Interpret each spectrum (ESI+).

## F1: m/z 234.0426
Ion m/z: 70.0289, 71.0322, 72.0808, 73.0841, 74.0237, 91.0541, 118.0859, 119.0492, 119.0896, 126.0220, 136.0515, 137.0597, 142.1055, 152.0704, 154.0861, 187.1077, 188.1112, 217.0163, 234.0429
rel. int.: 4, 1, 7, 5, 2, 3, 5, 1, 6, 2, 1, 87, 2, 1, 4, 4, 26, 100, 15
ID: Composition C8H12NO5S+; not identified further. tR 5.6 min.
Peak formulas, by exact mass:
  m/z 234.0429 C8H12NO5S+ (precursor)
  m/z 217.0163 C8H9O5S+
  m/z 137.0597 C8H9O2+
  m/z 118.0859 C5H12NO2+
  m/z 72.0808 C4H10N+

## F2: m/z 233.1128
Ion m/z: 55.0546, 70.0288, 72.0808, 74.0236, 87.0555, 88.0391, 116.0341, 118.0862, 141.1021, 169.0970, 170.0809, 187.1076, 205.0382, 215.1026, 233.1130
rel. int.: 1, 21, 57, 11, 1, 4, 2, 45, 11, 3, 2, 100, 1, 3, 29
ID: Likely formula C9H16N2O5 ([M+H]+, ion C9H17N2O5+). tR 5.7 min.
Possible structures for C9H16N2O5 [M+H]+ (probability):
  0.46 CC(C)C(NC(=O)CC(N)C(=O)O)C(=O)O
  0.17 Aspartyl-Valine, CC(C)C(NC(=O)C(N)CC(=O)O)C(=O)O
  0.37 none of these
Peak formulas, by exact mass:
  m/z 233.1130 C9H17N2O5+ (precursor)
  m/z 187.1076 C8H15N2O3+
  m/z 141.1021 C7H13N2O+
  m/z 118.0862 C5H12NO2+
  m/z 88.0391 C3H6NO2+
  m/z 74.0236 C2H4NO2+
  m/z 72.0808 C4H10N+
  m/z 70.0288 C3H4NO+

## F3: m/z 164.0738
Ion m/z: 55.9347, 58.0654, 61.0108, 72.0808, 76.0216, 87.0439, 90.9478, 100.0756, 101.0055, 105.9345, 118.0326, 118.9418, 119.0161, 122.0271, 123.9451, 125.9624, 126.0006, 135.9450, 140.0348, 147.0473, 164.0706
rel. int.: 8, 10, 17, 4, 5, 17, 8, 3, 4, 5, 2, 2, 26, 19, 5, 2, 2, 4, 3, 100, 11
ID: Composition C6H14NO2S+; not identified further. tR 6.0 min.
Peak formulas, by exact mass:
  m/z 147.0473 C6H11O2S+
  m/z 122.0271 C3H8NO2S+
  m/z 119.0161 C4H7O2S+
  m/z 87.0439 C4H7O2+
  m/z 76.0216 C2H6NS+
  m/z 61.0108 C2H5S+
  m/z 58.0654 C3H8N+

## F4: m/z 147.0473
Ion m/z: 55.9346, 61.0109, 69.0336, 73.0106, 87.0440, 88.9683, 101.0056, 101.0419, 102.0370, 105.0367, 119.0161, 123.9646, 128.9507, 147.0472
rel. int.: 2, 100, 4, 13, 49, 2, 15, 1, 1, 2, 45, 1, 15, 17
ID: Best ion formula, uncertain: C6H11O2S+. Co-elutes with F3, which gives this ion as a fragment: possibly formed in the source. tR 6.0 min.
Peak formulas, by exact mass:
  m/z 147.0472 C6H11O2S+ (precursor)
  m/z 119.0161 C4H7O2S+
  m/z 101.0056 C4H5OS+
  m/z 87.0440 C4H7O2+
  m/z 73.0106 C3H5S+
  m/z 61.0109 C2H5S+

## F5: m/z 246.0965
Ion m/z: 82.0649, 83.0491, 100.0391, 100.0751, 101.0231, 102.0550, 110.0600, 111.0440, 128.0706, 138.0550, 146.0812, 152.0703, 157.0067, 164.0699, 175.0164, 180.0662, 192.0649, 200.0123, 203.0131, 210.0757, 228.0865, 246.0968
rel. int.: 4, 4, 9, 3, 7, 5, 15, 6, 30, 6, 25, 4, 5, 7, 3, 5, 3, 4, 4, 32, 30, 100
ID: Composition C10H16NO6+; not identified further. tR 6.1 min.
Peak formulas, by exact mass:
  m/z 246.0968 C10H16NO6+ (precursor)
  m/z 228.0865 C10H14NO5+
  m/z 210.0757 C10H12NO4+
  m/z 192.0649 C10H10NO3+
  m/z 180.0662 C9H10NO3+
  m/z 164.0699 C9H10NO2+
  m/z 152.0703 C8H10NO2+
  m/z 146.0812 C6H12NO3+
  m/z 138.0550 C7H8NO2+
  m/z 128.0706 C6H10NO2+
  m/z 111.0440 C6H7O2+
  m/z 110.0600 C6H8NO+
  m/z 102.0550 C4H8NO2+
  m/z 101.0231 C4H5O3+
  m/z 100.0751 C5H10NO+
  m/z 100.0391 C4H6NO2+
  m/z 83.0491 C5H7O+
  m/z 82.0649 C5H8N+

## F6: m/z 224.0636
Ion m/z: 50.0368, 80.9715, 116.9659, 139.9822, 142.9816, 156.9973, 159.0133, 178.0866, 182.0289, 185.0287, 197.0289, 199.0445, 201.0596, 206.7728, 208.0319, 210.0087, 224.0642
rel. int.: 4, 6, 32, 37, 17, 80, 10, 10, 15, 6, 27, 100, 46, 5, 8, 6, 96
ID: Unknown. tR 6.2 min.

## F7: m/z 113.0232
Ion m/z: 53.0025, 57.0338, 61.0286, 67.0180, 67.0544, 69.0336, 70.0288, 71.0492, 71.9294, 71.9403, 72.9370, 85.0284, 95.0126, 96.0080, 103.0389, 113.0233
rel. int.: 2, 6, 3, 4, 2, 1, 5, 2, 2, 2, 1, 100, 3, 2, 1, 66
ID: Best ion formula, uncertain: C5H5O3+. tR 6.2 min.
Peak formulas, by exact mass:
  m/z 113.0233 C5H5O3+ (precursor)
  m/z 85.0284 C4H5O2+
  m/z 57.0338 C3H5O+

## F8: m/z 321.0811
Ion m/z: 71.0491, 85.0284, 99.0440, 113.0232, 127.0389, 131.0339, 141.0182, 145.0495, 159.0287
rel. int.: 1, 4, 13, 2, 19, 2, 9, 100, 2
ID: Likely formula C12H16O10 ([M+H]+, ion C12H17O10+). tR 6.3 min.
Peak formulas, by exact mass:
  m/z 145.0495 C6H9O4+
  m/z 141.0182 C6H5O4+
  m/z 127.0389 C6H7O3+
  m/z 99.0440 C5H7O2+

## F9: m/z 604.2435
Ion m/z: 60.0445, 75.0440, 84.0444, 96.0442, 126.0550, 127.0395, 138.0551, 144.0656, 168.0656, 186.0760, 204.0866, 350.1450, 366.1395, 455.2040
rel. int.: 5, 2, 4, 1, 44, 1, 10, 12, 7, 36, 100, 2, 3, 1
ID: Composition C23H42NO17+; not identified further. Class: Organooxygen compounds. tR 6.3 min.
Peak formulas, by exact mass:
  m/z 204.0866 C8H14NO5+
  m/z 186.0760 C8H12NO4+
  m/z 168.0656 C8H10NO3+
  m/z 144.0656 C6H10NO3+
  m/z 138.0551 C7H8NO2+
  m/z 126.0550 C6H8NO2+
  m/z 84.0444 C4H6NO+
  m/z 60.0445 C2H6NO+

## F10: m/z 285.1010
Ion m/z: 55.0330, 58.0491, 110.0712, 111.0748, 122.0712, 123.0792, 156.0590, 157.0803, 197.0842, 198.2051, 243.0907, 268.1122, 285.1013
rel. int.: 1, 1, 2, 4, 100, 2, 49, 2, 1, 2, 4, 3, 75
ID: Likely formula C11H16N4O3S ([M+H]+, ion C11H17N4O3S+). Class: Carboxylic acids and derivatives. tR 6.3 min.
Possible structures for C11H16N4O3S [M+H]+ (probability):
  0.23 CC(=O)NC(CSCc1cnc(C)nc1N)C(=O)O (in silico)
  0.77 none of these
Peak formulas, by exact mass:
  m/z 285.1013 C11H17N4O3S+ (precursor)
  m/z 156.0590 C6H10N3S+
  m/z 122.0712 C6H8N3+

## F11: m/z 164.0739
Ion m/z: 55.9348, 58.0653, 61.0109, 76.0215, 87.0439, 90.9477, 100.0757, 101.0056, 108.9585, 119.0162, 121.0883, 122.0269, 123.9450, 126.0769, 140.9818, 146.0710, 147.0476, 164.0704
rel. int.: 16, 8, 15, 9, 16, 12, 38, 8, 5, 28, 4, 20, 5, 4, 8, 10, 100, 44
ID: Composition C6H14NO2S+; not identified further. tR 6.3 min.
Peak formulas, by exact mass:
  m/z 147.0476 C6H11O2S+
  m/z 122.0269 C3H8NO2S+
  m/z 119.0162 C4H7O2S+
  m/z 101.0056 C4H5OS+
  m/z 100.0757 C5H10NO+
  m/z 87.0439 C4H7O2+
  m/z 76.0215 C2H6NS+
  m/z 61.0109 C2H5S+
  m/z 58.0653 C3H8N+

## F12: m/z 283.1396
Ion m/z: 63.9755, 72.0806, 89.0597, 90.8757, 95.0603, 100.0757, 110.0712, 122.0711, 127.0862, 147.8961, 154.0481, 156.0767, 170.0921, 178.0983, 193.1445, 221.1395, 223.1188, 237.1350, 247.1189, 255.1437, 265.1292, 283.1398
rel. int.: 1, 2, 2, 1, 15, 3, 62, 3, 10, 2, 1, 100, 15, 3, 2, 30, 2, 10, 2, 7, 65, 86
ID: Likely formula C12H18N4O4 ([M+H]+, ion C12H19N4O4+). tR 6.4 min.
Peak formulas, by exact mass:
  m/z 283.1398 C12H19N4O4+ (precursor)
  m/z 265.1292 C12H17N4O3+
  m/z 237.1350 C11H17N4O2+
  m/z 221.1395 C11H17N4O+
  m/z 170.0921 C7H12N3O2+
  m/z 156.0767 C6H10N3O2+
  m/z 127.0862 C6H11N2O+
  m/z 110.0712 C5H8N3+
  m/z 95.0603 C5H7N2+

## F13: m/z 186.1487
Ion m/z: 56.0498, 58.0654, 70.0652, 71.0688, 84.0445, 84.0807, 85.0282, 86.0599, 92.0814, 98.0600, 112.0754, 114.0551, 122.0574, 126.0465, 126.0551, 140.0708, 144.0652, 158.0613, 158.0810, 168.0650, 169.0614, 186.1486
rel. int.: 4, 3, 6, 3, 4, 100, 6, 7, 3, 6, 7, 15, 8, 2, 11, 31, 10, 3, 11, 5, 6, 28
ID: Composition C10H20NO2+; not identified further. tR 6.4 min.
Peak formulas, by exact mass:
  m/z 186.1486 C10H20NO2+ (precursor)
  m/z 114.0551 C5H8NO2+
  m/z 112.0754 C6H10NO+
  m/z 98.0600 C5H8NO+
  m/z 86.0599 C4H8NO+
  m/z 85.0282 C4H5O2+
  m/z 84.0807 C5H10N+
  m/z 84.0445 C4H6NO+
  m/z 70.0652 C4H8N+
  m/z 56.0498 C3H6N+

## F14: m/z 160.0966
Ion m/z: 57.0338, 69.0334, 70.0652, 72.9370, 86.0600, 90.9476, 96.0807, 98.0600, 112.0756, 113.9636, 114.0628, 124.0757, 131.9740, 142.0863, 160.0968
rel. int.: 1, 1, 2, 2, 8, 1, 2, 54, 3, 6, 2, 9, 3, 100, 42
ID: Likely formula C7H13NO3 ([M+H]+, ion C7H14NO3+). Class: Pyrrolidines. tR 6.4 min.
Possible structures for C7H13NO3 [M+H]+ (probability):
  0.17 1-(2,3-dihydroxypropyl)pyrrolidin-2-one, O=C1CCCN1CC(O)CO (in silico)
  0.83 none of these
Peak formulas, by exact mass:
  m/z 160.0968 C7H14NO3+ (precursor)
  m/z 142.0863 C7H12NO2+
  m/z 124.0757 C7H10NO+
  m/z 98.0600 C5H8NO+
  m/z 86.0600 C4H8NO+

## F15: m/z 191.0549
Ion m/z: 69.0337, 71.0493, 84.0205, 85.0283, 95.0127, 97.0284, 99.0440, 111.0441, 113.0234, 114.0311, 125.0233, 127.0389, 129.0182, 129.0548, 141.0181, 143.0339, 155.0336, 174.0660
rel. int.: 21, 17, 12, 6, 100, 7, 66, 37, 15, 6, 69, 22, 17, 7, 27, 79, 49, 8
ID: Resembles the [M+H]+ spectrum of ascorbic acid (OCC(O)c1oc(O)c(O)c1O, m/z 177.0394); the precursor differs by +CH2. Ion C7H11O6+, neutral C7H10O6. Reads as one more CH2 (methylated form or homolog). The formula is firmer than the structure. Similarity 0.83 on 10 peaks. tR 6.4 min.
Peak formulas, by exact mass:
  m/z 155.0336 C7H7O4+
  m/z 143.0339 C6H7O4+
  m/z 141.0181 C6H5O4+
  m/z 129.0182 C5H5O4+
  m/z 127.0389 C6H7O3+
  m/z 125.0233 C6H5O3+
  m/z 113.0234 C5H5O3+
  m/z 111.0441 C6H7O2+
  m/z 99.0440 C5H7O2+
  m/z 97.0284 C5H5O2+
  m/z 95.0127 C5H3O2+
  m/z 85.0283 C4H5O2+
  m/z 71.0493 C4H7O+
  m/z 69.0337 C4H5O+

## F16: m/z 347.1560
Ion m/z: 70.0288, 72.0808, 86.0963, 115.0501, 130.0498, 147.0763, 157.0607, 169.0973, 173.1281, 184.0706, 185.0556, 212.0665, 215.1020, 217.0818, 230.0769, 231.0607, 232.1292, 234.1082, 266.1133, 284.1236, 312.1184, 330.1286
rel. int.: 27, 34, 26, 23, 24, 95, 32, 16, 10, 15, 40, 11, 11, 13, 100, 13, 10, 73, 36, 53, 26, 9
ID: Likely formula C13H22N4O7 ([M+H]+, ion C13H23N4O7+). tR 6.4 min.
Peak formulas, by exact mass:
  m/z 330.1286 C13H20N3O7+
  m/z 312.1184 C13H18N3O6+
  m/z 284.1236 C12H18N3O5+
  m/z 266.1133 C12H16N3O4+
  m/z 234.1082 C8H16N3O5+
  m/z 232.1292 C9H18N3O4+
  m/z 231.0607 C8H11N2O6+
  m/z 230.0769 C8H12N3O5+
  m/z 217.0818 C8H13N2O5+
  m/z 215.1020 C9H15N2O4+
  m/z 212.0665 C8H10N3O4+
  m/z 185.0556 C7H9N2O4+
  m/z 184.0706 C7H10N3O3+
  m/z 173.1281 C8H17N2O2+
  m/z 169.0973 C8H13N2O2+
  m/z 157.0607 C6H9N2O3+
  m/z 147.0763 C5H11N2O3+
  m/z 130.0498 C5H8NO3+
  m/z 115.0501 C4H7N2O2+
  m/z 86.0963 C5H12N+
  m/z 72.0808 C4H10N+
  m/z 70.0288 C3H4NO+

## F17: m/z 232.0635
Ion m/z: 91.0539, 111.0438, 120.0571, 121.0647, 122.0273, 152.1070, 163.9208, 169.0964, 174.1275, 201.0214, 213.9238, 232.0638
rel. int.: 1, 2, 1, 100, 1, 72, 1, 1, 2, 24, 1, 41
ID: C9H13NO4S, seen as [M+H]+; assigned to N-Methyltyramine sulfate, CNCCc1ccc(OS(=O)(=O)O)cc1. tR 6.5 min.
Possible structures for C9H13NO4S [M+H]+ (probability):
  0.93 N-Methyltyramine sulfate, CNCCc1ccc(OS(=O)(=O)O)cc1
  0.07 none of these
Peak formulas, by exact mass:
  m/z 232.0638 C9H14NO4S+ (precursor)
  m/z 201.0214 C8H9O4S+
  m/z 152.1070 C9H14NO+
  m/z 121.0647 C8H9O+

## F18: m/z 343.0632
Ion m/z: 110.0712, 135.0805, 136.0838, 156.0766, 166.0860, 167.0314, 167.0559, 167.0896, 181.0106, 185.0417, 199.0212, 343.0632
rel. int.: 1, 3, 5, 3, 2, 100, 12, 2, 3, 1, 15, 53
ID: Likely formula C12H16O10 ([M+Na]+, ion C12H16NaO10+). tR 6.5 min.
Peak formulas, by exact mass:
  m/z 343.0632 C12H16NaO10+ (precursor)
  m/z 199.0212 C6H8NaO6+
  m/z 167.0559 C5H11O6+
  m/z 167.0314 C6H8NaO4+

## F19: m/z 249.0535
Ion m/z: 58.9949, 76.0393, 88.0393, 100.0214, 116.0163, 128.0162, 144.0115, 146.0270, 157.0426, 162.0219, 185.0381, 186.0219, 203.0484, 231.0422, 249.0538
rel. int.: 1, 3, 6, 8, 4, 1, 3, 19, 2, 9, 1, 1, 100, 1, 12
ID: Likely formula C8H12N2O5S ([M+H]+, ion C8H13N2O5S+). Class: Carboxylic acids and derivatives. tR 6.5 min.
Possible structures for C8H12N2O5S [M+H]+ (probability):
  0.17 CC1(C(=O)O)NC(C(=O)NCC(=O)O)CS1 (in silico)
  0.03 O=C(O)CNC(=O)C1CSCC(C(=O)O)N1 (in silico)
  0.80 none of these
Peak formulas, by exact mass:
  m/z 249.0538 C8H13N2O5S+ (precursor)
  m/z 203.0484 C7H11N2O3S+
  m/z 162.0219 C5H8NO3S+
  m/z 146.0270 C5H8NO2S+
  m/z 100.0214 C4H6NS+
  m/z 88.0393 C3H6NO2+

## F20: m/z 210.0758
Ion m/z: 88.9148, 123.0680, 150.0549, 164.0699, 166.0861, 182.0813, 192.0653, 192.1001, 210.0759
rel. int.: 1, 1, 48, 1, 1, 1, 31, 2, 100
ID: Likely formula C10H11NO4 ([M+H]+, ion C10H12NO4+). tR 6.5 min.
Peak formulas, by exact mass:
  m/z 210.0759 C10H12NO4+ (precursor)
  m/z 192.0653 C10H10NO3+
  m/z 150.0549 C8H8NO2+

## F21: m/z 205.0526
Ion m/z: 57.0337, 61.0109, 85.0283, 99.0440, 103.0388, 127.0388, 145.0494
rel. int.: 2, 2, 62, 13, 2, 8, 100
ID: Composition C8H13O4S+; not identified further. This ion alone may not settle the call. tR 6.5 min.
Peak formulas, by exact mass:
  m/z 145.0494 C6H9O4+
  m/z 127.0388 C6H7O3+
  m/z 99.0440 C5H7O2+
  m/z 85.0283 C4H5O2+

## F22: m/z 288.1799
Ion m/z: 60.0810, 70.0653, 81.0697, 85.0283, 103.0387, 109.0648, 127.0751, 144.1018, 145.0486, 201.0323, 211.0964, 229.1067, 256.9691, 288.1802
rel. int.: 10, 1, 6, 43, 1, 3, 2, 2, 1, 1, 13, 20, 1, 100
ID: Lipid: CAR 7:1;O (C14H25NO5, [M+H]+). tR 6.5 min.
Peak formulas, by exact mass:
  m/z 288.1802 C14H26NO5+ (precursor)
  m/z 229.1067 C11H17O5+
  m/z 211.0964 C11H15O4+
  m/z 144.1018 C7H14NO2+
  m/z 127.0751 C7H11O2+
  m/z 109.0648 C7H9O+
  m/z 85.0283 C4H5O2+
  m/z 81.0697 C6H9+
  m/z 60.0810 C3H10N+

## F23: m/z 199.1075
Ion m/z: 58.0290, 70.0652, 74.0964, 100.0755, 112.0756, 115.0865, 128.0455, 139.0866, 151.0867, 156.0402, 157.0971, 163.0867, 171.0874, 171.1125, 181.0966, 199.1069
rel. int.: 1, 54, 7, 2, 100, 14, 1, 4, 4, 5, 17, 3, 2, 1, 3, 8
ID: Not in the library, but it fragments like 2,5-Bis(acetylamino)pentanoic acid (CC(=O)NCCCC(NC(C)=O)C(=O)O) offset by -18.0106 = -H2O. Ion formula C9H15N2O3+. The formula is firmer than the structure. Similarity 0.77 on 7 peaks. tR 6.6 min.
Peak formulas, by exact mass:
  m/z 199.1069 C9H15N2O3+ (precursor)
  m/z 181.0966 C9H13N2O2+
  m/z 171.1125 C8H15N2O2+
  m/z 157.0971 C7H13N2O2+
  m/z 139.0866 C7H11N2O+
  m/z 115.0865 C5H11N2O+
  m/z 112.0756 C6H10NO+
  m/z 70.0652 C4H8N+

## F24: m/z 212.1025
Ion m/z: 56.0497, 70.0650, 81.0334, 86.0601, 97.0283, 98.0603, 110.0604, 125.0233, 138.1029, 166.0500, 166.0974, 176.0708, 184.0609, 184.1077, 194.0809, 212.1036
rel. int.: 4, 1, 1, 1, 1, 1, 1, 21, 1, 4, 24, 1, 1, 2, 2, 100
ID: Likely formula C9H13N3O3 ([M+H]+, ion C9H14N3O3+). tR 6.6 min.
Peak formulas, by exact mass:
  m/z 212.1036 C9H14N3O3+ (precursor)
  m/z 184.1077 C8H14N3O2+
  m/z 166.0974 C8H12N3O+
  m/z 166.0500 C8H8NO3+
  m/z 125.0233 C6H5O3+
  m/z 97.0283 C5H5O2+
  m/z 81.0334 C5H5O+
  m/z 70.0650 C4H8N+
  m/z 56.0497 C3H6N+

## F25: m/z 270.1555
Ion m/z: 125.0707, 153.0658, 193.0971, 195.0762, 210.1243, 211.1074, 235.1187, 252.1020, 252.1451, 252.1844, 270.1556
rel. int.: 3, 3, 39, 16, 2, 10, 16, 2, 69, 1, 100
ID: Likely formula C11H19N5O3 ([M+H]+, ion C11H20N5O3+). tR 6.6 min.
Possible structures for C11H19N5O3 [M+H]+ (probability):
  0.16 N=C(N)NCCCC1NC(=O)C2(O)CCCN2C1=O (in silico)
  0.03 N=C(N)NCCCC1(O)NC(=O)C2CCCN2C1=O (in silico)
  0.81 none of these
Peak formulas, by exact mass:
  m/z 270.1556 C11H20N5O3+ (precursor)
  m/z 252.1451 C11H18N5O2+
  m/z 235.1187 C11H15N4O2+
  m/z 211.1074 C10H15N2O3+
  m/z 195.0762 C9H11N2O3+
  m/z 193.0971 C10H13N2O2+
  m/z 153.0658 C7H9N2O2+

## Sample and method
Organism: Homo sapiens
Treatment: smokers
Material: urine
Method: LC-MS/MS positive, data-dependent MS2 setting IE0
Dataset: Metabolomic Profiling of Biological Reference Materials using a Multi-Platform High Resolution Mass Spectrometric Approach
